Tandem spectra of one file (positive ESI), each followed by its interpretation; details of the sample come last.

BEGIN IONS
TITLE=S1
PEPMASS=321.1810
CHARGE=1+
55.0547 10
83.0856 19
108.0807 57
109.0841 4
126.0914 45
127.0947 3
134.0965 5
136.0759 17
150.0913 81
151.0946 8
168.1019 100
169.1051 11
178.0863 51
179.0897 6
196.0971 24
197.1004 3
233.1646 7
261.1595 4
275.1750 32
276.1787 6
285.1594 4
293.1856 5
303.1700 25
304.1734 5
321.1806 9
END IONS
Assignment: Peaks explained: 168.1019 C9H14NO2+, 150.0913 C9H12NO+, 108.0807 C7H10N+. Ion formula C17H25N2O4+; adduct and structure open. Estimated probability 1.00. It comes off at 3.3 min.

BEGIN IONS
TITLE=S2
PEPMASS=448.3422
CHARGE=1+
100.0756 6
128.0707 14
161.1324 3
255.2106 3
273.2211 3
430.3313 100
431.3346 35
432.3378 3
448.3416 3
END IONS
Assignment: Ion formula C27H46NO4+; adduct and structure open. Estimated probability 1.00. It comes off at 3.3 min.

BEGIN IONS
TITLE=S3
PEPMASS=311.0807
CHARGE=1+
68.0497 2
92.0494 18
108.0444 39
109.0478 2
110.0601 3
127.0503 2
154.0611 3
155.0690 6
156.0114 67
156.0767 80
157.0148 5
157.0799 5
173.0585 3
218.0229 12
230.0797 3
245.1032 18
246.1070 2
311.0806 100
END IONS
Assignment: Assigned ions: 156.0767 C6H10N3O2+, 156.0114 C6H6NO2S+, 108.0444 C6H6NO+. [M+H]+ of Sulfadimethoxine (C12H14N4O4S); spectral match. COc1cc(NS(=O)(=O)c2ccc(N)cc2)nc(OC)n1 The spectrum does not separate it from Sulfadoxine (COc1ncnc(NS(=O)(=O)c2ccc(N)cc2)c1OC). It comes off at 3.4 min.

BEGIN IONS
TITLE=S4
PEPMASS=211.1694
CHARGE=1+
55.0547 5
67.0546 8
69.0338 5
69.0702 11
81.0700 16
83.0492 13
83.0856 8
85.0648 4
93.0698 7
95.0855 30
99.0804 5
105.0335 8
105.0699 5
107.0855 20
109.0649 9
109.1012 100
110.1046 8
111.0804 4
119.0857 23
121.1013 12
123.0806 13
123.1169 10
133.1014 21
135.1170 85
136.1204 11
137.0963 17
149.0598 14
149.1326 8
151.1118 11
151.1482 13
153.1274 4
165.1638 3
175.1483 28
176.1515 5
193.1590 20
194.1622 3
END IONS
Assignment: Fragment formulas: 193.1590 C13H21O+, 175.1483 C13H19+, 135.1170 C10H15+, 133.1014 C10H13+, 109.1012 C8H13+, 95.0855 C7H11+. Ion formula C13H23O2+; adduct and structure open. Estimated probability 1.00. It comes off at 3.4 min.

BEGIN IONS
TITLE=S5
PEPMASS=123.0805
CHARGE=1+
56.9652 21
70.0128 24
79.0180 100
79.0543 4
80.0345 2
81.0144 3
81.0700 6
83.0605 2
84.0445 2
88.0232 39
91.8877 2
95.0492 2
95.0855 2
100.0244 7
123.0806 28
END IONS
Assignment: Fragments: 81.0700 C6H9+, 79.0180 C5H3O+. Likely formula C8H10O ([M+H]+, ion C8H11O+). Estimated probability 0.99. It comes off at 3.4 min.

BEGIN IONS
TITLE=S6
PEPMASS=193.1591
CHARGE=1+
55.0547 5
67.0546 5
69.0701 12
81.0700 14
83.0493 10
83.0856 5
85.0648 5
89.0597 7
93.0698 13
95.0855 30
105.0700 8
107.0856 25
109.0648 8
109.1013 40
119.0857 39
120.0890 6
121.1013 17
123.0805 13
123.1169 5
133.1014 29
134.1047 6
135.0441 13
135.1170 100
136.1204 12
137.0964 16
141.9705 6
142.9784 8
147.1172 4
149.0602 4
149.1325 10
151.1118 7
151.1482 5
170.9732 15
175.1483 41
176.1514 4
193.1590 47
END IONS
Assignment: Fragments: 175.1483 C13H19+, 135.1170 C10H15+. Ion formula C13H21O+; adduct and structure open. Estimated probability 1.00. It comes off at 3.4 min.

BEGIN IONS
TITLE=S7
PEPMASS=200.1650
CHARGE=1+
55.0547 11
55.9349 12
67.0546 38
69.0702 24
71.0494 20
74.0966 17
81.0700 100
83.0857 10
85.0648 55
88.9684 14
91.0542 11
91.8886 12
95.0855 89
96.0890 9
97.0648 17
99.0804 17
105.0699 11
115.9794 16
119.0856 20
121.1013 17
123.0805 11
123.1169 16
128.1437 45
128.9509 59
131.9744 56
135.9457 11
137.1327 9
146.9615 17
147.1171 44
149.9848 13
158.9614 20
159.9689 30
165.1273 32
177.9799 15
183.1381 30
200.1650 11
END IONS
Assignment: Fragment formulas: 147.1171 C11H15+, 95.0855 C7H11+, 85.0648 C5H9O+, 81.0700 C6H9+. Ion formula C11H22NO2+; adduct and structure open. Estimated probability 0.96. It comes off at 3.5 min.

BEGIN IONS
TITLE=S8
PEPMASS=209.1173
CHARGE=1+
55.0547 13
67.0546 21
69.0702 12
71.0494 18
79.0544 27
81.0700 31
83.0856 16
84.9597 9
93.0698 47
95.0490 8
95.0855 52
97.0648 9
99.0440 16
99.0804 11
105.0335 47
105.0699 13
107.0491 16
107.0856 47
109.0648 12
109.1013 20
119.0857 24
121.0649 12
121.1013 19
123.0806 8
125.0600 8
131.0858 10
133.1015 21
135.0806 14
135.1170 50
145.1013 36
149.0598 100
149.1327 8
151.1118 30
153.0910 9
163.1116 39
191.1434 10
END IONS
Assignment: Main product ions: 149.0598 C9H9O2+, 135.1170 C10H15+, 107.0856 C8H11+, 105.0335 C7H5O+, 95.0855 C7H11+, 93.0698 C7H9+. Ion formula C12H17O3+; adduct and structure open. Estimated probability 1.00. It comes off at 3.5 min.

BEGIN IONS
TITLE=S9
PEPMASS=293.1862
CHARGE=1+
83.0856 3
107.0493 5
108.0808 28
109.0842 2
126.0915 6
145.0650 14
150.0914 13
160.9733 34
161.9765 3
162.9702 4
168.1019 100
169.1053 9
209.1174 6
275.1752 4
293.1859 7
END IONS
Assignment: Main product ions: 168.1019 C9H14NO2+, 145.0650 C10H9O+, 108.0808 C7H10N+. Ion formula C16H25N2O3+; adduct and structure open. Estimated probability 0.98. It comes off at 3.6 min.

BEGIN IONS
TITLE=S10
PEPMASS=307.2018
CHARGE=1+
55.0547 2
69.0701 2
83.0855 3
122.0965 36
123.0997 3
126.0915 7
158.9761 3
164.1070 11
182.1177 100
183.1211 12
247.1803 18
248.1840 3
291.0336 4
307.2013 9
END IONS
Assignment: Peaks explained: 247.1803 C15H23N2O+, 182.1177 C10H16NO2+, 164.1070 C10H14NO+, 126.0915 C7H12NO+, 122.0965 C8H12N+. Ion formula probably C17H27N2O3+. Estimated probability 0.51. It comes off at 3.6 min.

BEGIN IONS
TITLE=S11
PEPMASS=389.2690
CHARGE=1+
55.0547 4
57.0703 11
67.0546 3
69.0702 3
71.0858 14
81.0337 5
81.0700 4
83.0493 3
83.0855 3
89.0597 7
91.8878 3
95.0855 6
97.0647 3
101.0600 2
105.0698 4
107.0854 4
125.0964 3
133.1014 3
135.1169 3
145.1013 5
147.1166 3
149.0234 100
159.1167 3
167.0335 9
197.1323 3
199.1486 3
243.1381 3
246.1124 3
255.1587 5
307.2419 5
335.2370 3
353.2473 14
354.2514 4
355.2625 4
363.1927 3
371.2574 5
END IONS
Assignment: Assigned ions: 353.2473 C24H33O2+, 149.0234 C8H5O3+. Ion formula C24H37O4+; adduct and structure open. Estimated probability 0.99. It comes off at 3.7 min.

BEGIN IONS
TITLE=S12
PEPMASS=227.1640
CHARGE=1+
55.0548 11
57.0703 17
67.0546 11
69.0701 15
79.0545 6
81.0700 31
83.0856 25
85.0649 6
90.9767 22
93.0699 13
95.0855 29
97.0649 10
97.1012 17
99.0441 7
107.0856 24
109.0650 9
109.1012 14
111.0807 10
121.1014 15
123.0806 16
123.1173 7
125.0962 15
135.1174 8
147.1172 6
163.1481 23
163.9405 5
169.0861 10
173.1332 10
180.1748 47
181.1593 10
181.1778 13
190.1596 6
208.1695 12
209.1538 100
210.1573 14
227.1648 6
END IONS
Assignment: Fragments: 209.1538 C13H21O2+, 95.0855 C7H11+, 81.0700 C6H9+. Ion formula C13H23O3+; adduct and structure open. Estimated probability 1.00. It comes off at 3.8 min.

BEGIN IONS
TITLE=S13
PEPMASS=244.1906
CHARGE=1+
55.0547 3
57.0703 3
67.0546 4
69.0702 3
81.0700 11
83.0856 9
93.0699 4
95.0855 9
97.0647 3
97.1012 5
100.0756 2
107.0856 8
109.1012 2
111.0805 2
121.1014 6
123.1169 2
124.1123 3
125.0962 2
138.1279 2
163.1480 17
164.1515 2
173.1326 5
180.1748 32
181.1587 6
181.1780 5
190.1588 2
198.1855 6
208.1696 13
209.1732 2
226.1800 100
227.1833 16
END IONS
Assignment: Assigned ions: 226.1800 C13H24NO2+, 180.1748 C12H22N+. Likely formula C13H25NO3 ([M+H]+, ion C13H26NO3+). Estimated probability 0.98. It comes off at 3.8 min.
Ranked candidates for C13H25NO3 [M+H]+: 13-amino-13-oxotridecanoic acid, NC(=O)CCCCCCCCCCCC(=O)O (in silico), p=21%; not listed, p=79%

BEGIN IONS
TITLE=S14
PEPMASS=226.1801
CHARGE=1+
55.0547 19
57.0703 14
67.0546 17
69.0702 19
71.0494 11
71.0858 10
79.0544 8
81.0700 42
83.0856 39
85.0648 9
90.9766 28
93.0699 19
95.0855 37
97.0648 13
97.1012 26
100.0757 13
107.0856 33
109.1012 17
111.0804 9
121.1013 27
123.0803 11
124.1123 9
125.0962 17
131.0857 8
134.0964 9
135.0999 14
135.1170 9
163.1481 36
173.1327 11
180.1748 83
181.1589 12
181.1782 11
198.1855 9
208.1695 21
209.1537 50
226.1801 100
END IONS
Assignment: Fragments: 180.1748 C12H22N+, 163.1481 C12H19+, 107.0856 C8H11+, 95.0855 C7H11+, 83.0856 C6H11+, 81.0700 C6H9+. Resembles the [M+H-H2O]+ spectrum of FA 13:1;O2 (m/z 227.1642); the precursor differs by +HN -O. That gives C13H24NO2+. The formula is firmer than the structure. Possibly an in-source product of S13. It comes off at 3.8 min.

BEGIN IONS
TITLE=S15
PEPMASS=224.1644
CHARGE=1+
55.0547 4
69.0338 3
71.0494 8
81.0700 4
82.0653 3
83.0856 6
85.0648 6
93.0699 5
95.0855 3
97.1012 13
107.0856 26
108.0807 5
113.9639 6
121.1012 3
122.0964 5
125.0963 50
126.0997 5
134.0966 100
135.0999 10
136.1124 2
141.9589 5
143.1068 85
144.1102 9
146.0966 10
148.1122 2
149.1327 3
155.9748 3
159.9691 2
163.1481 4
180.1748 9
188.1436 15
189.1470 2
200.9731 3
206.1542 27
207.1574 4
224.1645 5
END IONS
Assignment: Main product ions: 206.1542 C13H20NO+, 188.1436 C13H18N+, 143.1068 C8H15O2+, 134.0966 C9H12N+, 125.0963 C8H13O+, 107.0856 C8H11+. Ion formula C13H22NO2+; adduct and structure open. Estimated probability 1.00. It comes off at 3.8 min.

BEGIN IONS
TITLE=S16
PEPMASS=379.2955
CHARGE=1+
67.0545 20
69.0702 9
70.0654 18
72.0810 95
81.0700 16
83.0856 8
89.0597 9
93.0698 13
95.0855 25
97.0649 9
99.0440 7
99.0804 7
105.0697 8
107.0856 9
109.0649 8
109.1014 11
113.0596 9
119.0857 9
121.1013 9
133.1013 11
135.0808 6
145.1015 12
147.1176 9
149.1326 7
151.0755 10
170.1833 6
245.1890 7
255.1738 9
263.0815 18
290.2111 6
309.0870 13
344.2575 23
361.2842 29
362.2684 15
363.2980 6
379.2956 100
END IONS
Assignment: Fragment formulas: 361.2842 C22H37N2O2+, 344.2575 C22H34NO2+, 95.0855 C7H11+, 72.0810 C4H10N+, 70.0654 C4H8N+, 67.0545 C5H7+. Likely formula C22H38N2O3 ([M+H]+, ion C22H39N2O3+). Estimated probability 0.79. It comes off at 3.9 min.

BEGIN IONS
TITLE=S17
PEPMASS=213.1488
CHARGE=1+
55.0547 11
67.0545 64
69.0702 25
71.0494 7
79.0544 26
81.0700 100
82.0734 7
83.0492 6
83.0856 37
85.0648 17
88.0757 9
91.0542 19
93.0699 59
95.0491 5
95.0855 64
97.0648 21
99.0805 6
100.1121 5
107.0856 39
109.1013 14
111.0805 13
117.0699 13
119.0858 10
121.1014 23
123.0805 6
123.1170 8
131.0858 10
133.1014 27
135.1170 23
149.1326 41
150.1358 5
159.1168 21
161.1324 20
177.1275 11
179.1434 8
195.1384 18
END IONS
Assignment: Fragment formulas: 149.1326 C11H17+, 107.0856 C8H11+, 95.0855 C7H11+, 93.0699 C7H9+, 81.0700 C6H9+, 67.0545 C5H7+. Ion formula C12H21O3+; adduct and structure open. Estimated probability 1.00. It comes off at 3.9 min.

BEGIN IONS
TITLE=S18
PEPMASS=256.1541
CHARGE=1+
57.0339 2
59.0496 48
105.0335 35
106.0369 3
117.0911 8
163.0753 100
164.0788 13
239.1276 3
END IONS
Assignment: Peaks explained: 163.0753 C10H11O2+, 117.0911 C6H13O2+, 105.0335 C7H5O+, 59.0496 C3H7O+. Ion formula C13H22NO4+; adduct and structure open. Class: Benzene and substituted derivatives. Estimated probability 1.00. It comes off at 3.9 min.

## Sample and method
Species: Homo sapiens
MS platform: Q Exactive
This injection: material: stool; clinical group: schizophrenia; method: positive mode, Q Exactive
Data set: Schizophrenia and aging study
